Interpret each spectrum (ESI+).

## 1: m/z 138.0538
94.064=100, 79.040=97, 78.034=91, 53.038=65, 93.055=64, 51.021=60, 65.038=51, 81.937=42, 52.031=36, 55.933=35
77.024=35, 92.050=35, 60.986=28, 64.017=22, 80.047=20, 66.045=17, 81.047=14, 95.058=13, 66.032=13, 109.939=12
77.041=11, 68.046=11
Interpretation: Composition C7H8NO2+; not identified further. Class: Pyridines and derivatives. Confidence 1.00. Eluted at 4 s.
Peaks: 53.038: C4H5+ loss of C3H3NO2; 64.017: C4H2N+ loss of C3H6O2; 65.038: C5H5+ loss of C2H3NO2; 66.032: C4H4N+ loss of C3H4O2; 78.034: C5H4N+ loss of C2H4O2; 92.050: C6H6N+ loss of CH2O2; 94.064: C6H8N+ loss of CO2

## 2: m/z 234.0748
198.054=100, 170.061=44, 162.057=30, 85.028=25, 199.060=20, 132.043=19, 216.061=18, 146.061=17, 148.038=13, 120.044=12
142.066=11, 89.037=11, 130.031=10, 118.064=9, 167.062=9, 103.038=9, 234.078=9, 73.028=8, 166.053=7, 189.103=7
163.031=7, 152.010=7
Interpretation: Composition C12H12NO4+; not identified further. Confidence 0.93. Eluted at 71 s.
Peaks: 73.028: C3H5O2+; 85.028: C4H5O2+; 89.037: C7H5+; 103.038: C4H7O3+; 118.064: C8H8N+; 120.044: C7H6NO+; 132.043: C8H6NO+; 142.066: C10H8N+ loss of C2H4O4; 146.061: C9H8NO+ loss of C3H4O3; 148.038: C8H6NO2+ loss of C4H6O2; 198.054: C12H8NO2+ loss of 2 H2O; 234.078: C12H12NO4+ (precursor)

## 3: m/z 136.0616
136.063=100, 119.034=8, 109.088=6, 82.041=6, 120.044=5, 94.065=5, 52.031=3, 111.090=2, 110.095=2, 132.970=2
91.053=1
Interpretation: Composition C5H6N5+; not identified further. Confidence 0.98. Eluted at 70 s.
Peaks: 82.041: C3H4N3+ loss of C2H2N2; 119.034: C5H3N4+ loss of NH3; 136.063: C5H6N5+ (precursor)

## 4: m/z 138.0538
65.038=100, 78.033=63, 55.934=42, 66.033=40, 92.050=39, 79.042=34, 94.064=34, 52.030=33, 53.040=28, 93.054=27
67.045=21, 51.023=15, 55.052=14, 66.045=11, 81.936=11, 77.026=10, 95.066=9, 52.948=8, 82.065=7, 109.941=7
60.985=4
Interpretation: Composition C7H8NO2+; not identified further. Class: Pyridines and derivatives. Confidence 1.00. Eluted at 16 s.
Peaks: 51.023: C4H3+ loss of C3H5NO2; 53.040: C4H5+ loss of C3H3NO2; 65.038: C5H5+ loss of C2H3NO2; 66.033: C4H4N+ loss of C3H4O2; 78.033: C5H4N+ loss of C2H4O2; 82.065: C5H8N+ loss of C2O2; 92.050: C6H6N+ loss of CH2O2; 94.064: C6H8N+ loss of CO2

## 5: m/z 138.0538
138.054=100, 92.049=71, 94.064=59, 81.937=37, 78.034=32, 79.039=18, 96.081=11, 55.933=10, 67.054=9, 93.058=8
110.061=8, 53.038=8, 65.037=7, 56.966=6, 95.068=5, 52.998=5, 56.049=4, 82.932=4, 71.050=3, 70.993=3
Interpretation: Composition C7H8NO2+; not identified further. Class: Pyridines and derivatives. Confidence 1.00. Eluted at 10 s.
Peaks: 53.038: C4H5+ loss of C3H3NO2; 56.049: C3H6N+ loss of C4H2O2; 67.054: C5H7+ loss of C2HNO2; 71.050: C4H7O+ loss of C3HNO; 78.034: C5H4N+ loss of C2H4O2; 92.049: C6H6N+ loss of CH2O2; 94.064: C6H8N+ loss of CO2; 110.061: C6H8NO+ loss of CO; 138.054: C7H8NO2+ (precursor)

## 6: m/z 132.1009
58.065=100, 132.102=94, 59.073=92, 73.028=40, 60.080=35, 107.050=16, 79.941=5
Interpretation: Ion C6H14NO2+, likely [M+H]+ of C6H13NO2; structure open. Confidence 0.90. Eluted at 8 s.
Peaks: 58.065: C3H8N+ loss of C3H6O2; 60.080: C3H10N+ loss of C3H4O2; 73.028: C3H5O2+ loss of C3H9N; 132.102: C6H14NO2+ (precursor)
Structure candidates for C6H13NO2 [M+H]+, most likely first: Beta-alanine betaine, C[N+](C)(C)CCC(=O)[O-]: 56%; not listed: 44%

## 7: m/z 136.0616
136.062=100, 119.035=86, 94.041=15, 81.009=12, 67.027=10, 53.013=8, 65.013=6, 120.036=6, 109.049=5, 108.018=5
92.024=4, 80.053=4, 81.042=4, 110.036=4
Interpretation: Tentative: Adenine (C5H5N5, [M+H]+), Nc1nc[nH]c2ncnc1-2, or a close isomer. Belongs to Imidazopyrimidines. Eluted at 22 s.
Peaks: 65.013: C3HN2+ loss of C2H5N3; 67.027: C3H3N2+ loss of C2H3N3; 92.024: C4H2N3+ loss of CH4N2; 94.041: C4H4N3+ loss of CH2N2; 109.049: C4H5N4+ loss of HCN; 119.035: C5H3N4+ loss of NH3; 136.062: C5H6N5+ (precursor)

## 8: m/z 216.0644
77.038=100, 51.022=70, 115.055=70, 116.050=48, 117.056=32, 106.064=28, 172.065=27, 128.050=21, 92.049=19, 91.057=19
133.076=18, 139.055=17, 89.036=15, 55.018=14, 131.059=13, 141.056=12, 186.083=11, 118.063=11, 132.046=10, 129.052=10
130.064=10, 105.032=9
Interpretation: Best ion formula, uncertain: C12H10NO3+. Confidence 0.83. Eluted at 71 s.
Peaks: 51.022: C4H3+; 55.018: C3H3O+; 77.038: C6H5+; 92.049: C6H6N+; 105.032: C7H5O+; 115.055: C9H7+; 116.050: C8H6N+; 128.050: C9H6N+ loss of C3H4O3; 130.064: C9H8N+ loss of C3H2O3; 139.055: C11H7+ loss of CH3NO3

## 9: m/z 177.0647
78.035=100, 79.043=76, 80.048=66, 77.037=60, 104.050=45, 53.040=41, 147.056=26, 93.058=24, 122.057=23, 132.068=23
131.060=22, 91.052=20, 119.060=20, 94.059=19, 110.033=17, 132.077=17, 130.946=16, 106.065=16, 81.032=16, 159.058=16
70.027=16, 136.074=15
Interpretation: Ion C9H9N2O2+, likely [M+H]+ of C9H8N2O2; structure open. Confidence 0.87. Eluted at 28 s.
Peaks: 53.040: C4H5+; 77.037: C6H5+; 78.035: C5H4N+ loss of C4H5NO2; 80.048: C5H6N+ loss of C4H3NO2; 81.032: C5H5O+ loss of C4H4N2O; 104.050: C7H6N+ loss of C2H3NO2; 106.065: C7H8N+ loss of C2HNO2; 119.060: C7H7N2+ loss of C2H2O2; 131.060: C8H7N2+ loss of CH2O2; 147.056: C8H7N2O+ loss of CH2O

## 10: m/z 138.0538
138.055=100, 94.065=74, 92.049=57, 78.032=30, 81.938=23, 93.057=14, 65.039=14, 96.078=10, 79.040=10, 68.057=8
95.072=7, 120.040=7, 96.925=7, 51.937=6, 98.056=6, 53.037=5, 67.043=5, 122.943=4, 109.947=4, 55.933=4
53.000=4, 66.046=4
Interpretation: Composition C7H8NO2+; not identified further. Class: Pyridines and derivatives. Confidence 1.00. Eluted at 6 s.
Peaks: 53.037: C4H5+ loss of C3H3NO2; 65.039: C5H5+ loss of C2H3NO2; 92.049: C6H6N+ loss of CH2O2; 94.065: C6H8N+ loss of CO2; 138.055: C7H8NO2+ (precursor)

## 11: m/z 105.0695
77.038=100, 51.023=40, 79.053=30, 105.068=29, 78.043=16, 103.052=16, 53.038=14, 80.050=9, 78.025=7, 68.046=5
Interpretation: Composition C8H9+; not identified further. Confidence 1.00. Eluted at 89 s.
Peaks: 51.023: C4H3+ loss of C4H6; 53.038: C4H5+ loss of C4H4; 77.038: C6H5+ loss of C2H4; 79.053: C6H7+ loss of C2H2; 105.068: C8H9+ (precursor)

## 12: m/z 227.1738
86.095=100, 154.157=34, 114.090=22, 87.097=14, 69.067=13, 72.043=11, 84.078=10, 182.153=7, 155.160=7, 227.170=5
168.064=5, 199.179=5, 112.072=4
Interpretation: Ion C12H23N2O2+, likely [M+H]+ of C12H22N2O2; structure open. Class: Carboxylic acids and derivatives. Confidence 0.96. Eluted at 87 s.
Peaks: 72.043: C3H6NO+; 86.095: C5H12N+; 114.090: C6H12NO+; 154.157: C10H20N+ loss of C2H3NO2; 182.153: C11H20NO+ loss of CH3NO; 199.179: C11H23N2O+ loss of CO
Structure candidates for C12H22N2O2 [M+H]+, most likely first: Cyclo(L-leucyl-leucyl), CC(C)CC1NC(=O)C(CC(C)C)NC1=O: 51%; Cyclo-(Leu-Ile), CCC(C)C1N=C(O)C(CC(C)C)N=C1O: 4%; not listed: 45%

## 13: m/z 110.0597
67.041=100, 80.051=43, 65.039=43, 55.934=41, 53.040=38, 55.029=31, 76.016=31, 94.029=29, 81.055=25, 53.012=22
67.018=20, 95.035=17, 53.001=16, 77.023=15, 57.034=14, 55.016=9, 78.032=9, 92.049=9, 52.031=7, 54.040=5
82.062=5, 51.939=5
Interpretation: Ion C6H8NO+, likely [M+H]+ of C6H7NO; structure open. Class: Pyridines and derivatives. Confidence 0.95. Eluted at 27 s.
Peaks: 53.001: C3HO+ loss of C3H7N; 53.040: C4H5+ loss of C2H3NO; 55.016: C3H3O+ loss of C3H5N; 57.034: C3H5O+ loss of C3H3N; 65.039: C5H5+ loss of CH3NO; 67.018: C4H3O+ loss of C2H5N; 80.051: C5H6N+ loss of CH2O; 92.049: C6H6N+ loss of H2O; 94.029: C5H4NO+ loss of CH4
Structure candidates for C6H7NO [M+H]+, most likely first: 6-Methyl-3-hydroxypyridine, Cc1ccc(O)cn1: 17%; 3-Hydroxy-2-methylpyridine, Cc1ncccc1O: 3%; not listed: 80%

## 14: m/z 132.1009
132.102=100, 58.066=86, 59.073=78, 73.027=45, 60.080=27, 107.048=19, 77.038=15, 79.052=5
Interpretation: Ion C6H14NO2+, likely [M+H]+ of C6H13NO2; structure open. Confidence 0.90. Eluted at 10 s.
Peaks: 58.066: C3H8N+ loss of C3H6O2; 60.080: C3H10N+ loss of C3H4O2; 73.027: C3H5O2+ loss of C3H9N; 132.102: C6H14NO2+ (precursor)
Structure candidates for C6H13NO2 [M+H]+, most likely first: Beta-alanine betaine, C[N+](C)(C)CCC(=O)[O-]: 56%; not listed: 44%

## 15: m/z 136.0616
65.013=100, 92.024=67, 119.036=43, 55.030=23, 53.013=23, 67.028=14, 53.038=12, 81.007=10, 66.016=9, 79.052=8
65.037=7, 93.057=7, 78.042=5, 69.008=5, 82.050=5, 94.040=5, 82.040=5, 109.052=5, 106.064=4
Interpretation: Tentative: Adenine (C5H5N5, [M+H]+), Nc1nc[nH]c2ncnc1-2, or a close isomer. Belongs to Organoheterocyclic compounds > Imidazopyrimidines. Eluted at 22 s.
Peaks: 53.013: C2HN2+ loss of C3H5N3; 55.030: C2H3N2+ loss of C3H3N3; 65.013: C3HN2+ loss of C2H5N3; 67.028: C3H3N2+ loss of C2H3N3; 82.040: C3H4N3+ loss of C2H2N2; 92.024: C4H2N3+ loss of CH4N2; 94.040: C4H4N3+ loss of CH2N2; 109.052: C4H5N4+ loss of HCN; 119.036: C5H3N4+ loss of NH3

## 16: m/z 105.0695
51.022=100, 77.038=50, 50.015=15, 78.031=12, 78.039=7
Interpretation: Composition C8H9+; not identified further. Confidence 1.00. Eluted at 89 s.
Peaks: 51.022: C4H3+ loss of C4H6; 77.038: C6H5+ loss of C2H4

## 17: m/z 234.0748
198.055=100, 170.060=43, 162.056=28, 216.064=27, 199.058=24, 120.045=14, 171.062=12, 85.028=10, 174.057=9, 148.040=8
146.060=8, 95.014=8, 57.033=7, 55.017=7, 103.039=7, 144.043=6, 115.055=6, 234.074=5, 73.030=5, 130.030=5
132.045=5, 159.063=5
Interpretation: Composition C12H12NO4+; not identified further. Confidence 1.00. Eluted at 70 s.
Peaks: 55.017: C3H3O+; 57.033: C3H5O+; 73.030: C3H5O2+; 85.028: C4H5O2+; 95.014: C5H3O2+; 103.039: C4H7O3+; 115.055: C9H7+; 120.045: C7H6NO+; 132.045: C8H6NO+; 144.043: C9H6NO+ loss of C3H6O3; 146.060: C9H8NO+ loss of C3H4O3; 148.040: C8H6NO2+ loss of C4H6O2; 162.056: C9H8NO2+ loss of C3H4O2; 170.060: C11H8NO+ loss of CH2O2 + H2O; 198.055: C12H8NO2+ loss of 2 H2O; 216.064: C12H10NO3+ loss of H2O; 234.074: C12H12NO4+ (precursor)

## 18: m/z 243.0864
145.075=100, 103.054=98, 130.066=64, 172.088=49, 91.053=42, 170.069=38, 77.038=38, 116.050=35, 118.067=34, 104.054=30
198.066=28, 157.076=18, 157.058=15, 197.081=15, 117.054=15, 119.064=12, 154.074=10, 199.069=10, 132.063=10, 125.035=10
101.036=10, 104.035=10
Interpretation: Level 3: C12H10N4O2 | [M+H]+ | lumichrome or isomer | Cc1cc2nc3nc(O)nc(O)c3nc2cc1C. Compound class: Pteridines and derivatives. Eluted at 80 s.
Peaks: 77.038: C6H5+; 91.053: C7H7+; 101.036: C3H5N2O2+; 103.054: C8H7+; 116.050: C8H6N+; 130.066: C9H8N+; 145.075: C9H9N2+ loss of C3H2N2O2; 172.088: C10H10N3+ loss of C2HNO2; 197.081: C11H9N4+ loss of CH2O2; 198.066: C11H8N3O+ loss of CH3NO

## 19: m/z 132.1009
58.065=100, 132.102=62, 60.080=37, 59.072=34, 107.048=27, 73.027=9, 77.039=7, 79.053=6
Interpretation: Ion C6H14NO2+, likely [M+H]+ of C6H13NO2; structure open. Confidence 0.90. Eluted at 14 s.
Peaks: 58.065: C3H8N+ loss of C3H6O2; 60.080: C3H10N+ loss of C3H4O2; 73.027: C3H5O2+ loss of C3H9N; 79.053: C6H7+ loss of 2 H2O + NH3; 132.102: C6H14NO2+ (precursor)
Structure candidates for C6H13NO2 [M+H]+, most likely first: Beta-alanine betaine, C[N+](C)(C)CCC(=O)[O-]: 56%; not listed: 44%

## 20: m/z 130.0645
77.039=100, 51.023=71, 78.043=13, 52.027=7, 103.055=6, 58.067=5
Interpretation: Composition C9H8N+; not identified further. Confidence 1.00. Eluted at 80 s.
Peaks: 51.023: C4H3+ loss of C5H5N; 77.039: C6H5+ loss of C3H3N; 103.055: C8H7+ loss of HCN

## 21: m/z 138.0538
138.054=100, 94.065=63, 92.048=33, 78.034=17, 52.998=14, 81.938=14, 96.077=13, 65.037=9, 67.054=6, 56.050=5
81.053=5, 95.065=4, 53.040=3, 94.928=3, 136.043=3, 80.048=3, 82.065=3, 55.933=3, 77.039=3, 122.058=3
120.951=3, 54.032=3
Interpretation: Composition C7H8NO2+; not identified further. Class: Pyridines and derivatives. Confidence 1.00. Eluted at 16 s.
Peaks: 53.040: C4H5+ loss of C3H3NO2; 54.032: C3H4N+ loss of C4H4O2; 56.050: C3H6N+ loss of C4H2O2; 67.054: C5H7+ loss of C2HNO2; 77.039: C6H5+ loss of CH3NO2; 78.034: C5H4N+ loss of C2H4O2; 82.065: C5H8N+ loss of C2O2; 92.048: C6H6N+ loss of CH2O2; 94.065: C6H8N+ loss of CO2; 138.054: C7H8NO2+ (precursor)

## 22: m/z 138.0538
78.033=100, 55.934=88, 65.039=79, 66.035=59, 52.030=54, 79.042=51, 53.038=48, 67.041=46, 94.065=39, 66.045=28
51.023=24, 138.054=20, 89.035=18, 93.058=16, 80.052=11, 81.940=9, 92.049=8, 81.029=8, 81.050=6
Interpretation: Composition C7H8NO2+; not identified further. Class: Pyridines and derivatives. Confidence 1.00. Eluted at 14 s.
Peaks: 51.023: C4H3+ loss of C3H5NO2; 53.038: C4H5+ loss of C3H3NO2; 65.039: C5H5+ loss of C2H3NO2; 66.035: C4H4N+ loss of C3H4O2; 78.033: C5H4N+ loss of C2H4O2; 92.049: C6H6N+ loss of CH2O2; 94.065: C6H8N+ loss of CO2; 138.054: C7H8NO2+ (precursor)

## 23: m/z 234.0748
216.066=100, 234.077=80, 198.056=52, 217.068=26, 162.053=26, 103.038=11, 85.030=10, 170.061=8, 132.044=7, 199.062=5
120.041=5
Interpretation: Best ion formula, uncertain: C12H12NO4+. Confidence 0.51. Eluted at 70 s.
Peaks: 103.038: C4H7O3+; 132.044: C8H6NO+; 162.053: C9H8NO2+ loss of C3H4O2; 198.056: C12H8NO2+ loss of 2 H2O; 216.066: C12H10NO3+ loss of H2O; 234.077: C12H12NO4+ (precursor)

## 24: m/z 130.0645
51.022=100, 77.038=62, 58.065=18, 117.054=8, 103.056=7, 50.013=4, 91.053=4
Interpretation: Composition C9H8N+; not identified further. Confidence 1.00. Eluted at 81 s.
Peaks: 51.022: C4H3+ loss of C5H5N; 77.038: C6H5+ loss of C3H3N; 91.053: C7H7+ loss of C2HN

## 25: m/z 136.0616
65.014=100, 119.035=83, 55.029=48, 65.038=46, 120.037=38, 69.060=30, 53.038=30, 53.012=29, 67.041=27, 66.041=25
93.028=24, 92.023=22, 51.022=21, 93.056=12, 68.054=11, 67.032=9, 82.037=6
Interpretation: Composition C5H6N5+; not identified further. Confidence 1.00. Eluted at 70 s.
Peaks: 53.012: C2HN2+ loss of C3H5N3; 55.029: C2H3N2+ loss of C3H3N3; 65.014: C3HN2+ loss of C2H5N3; 92.023: C4H2N3+ loss of CH4N2; 119.035: C5H3N4+ loss of NH3

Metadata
Organism: Antarctic bacteria
Acquired on: Agilent QTOF
Medium: R2YE
Treatment: sodium nitroprusside (SNP)
Data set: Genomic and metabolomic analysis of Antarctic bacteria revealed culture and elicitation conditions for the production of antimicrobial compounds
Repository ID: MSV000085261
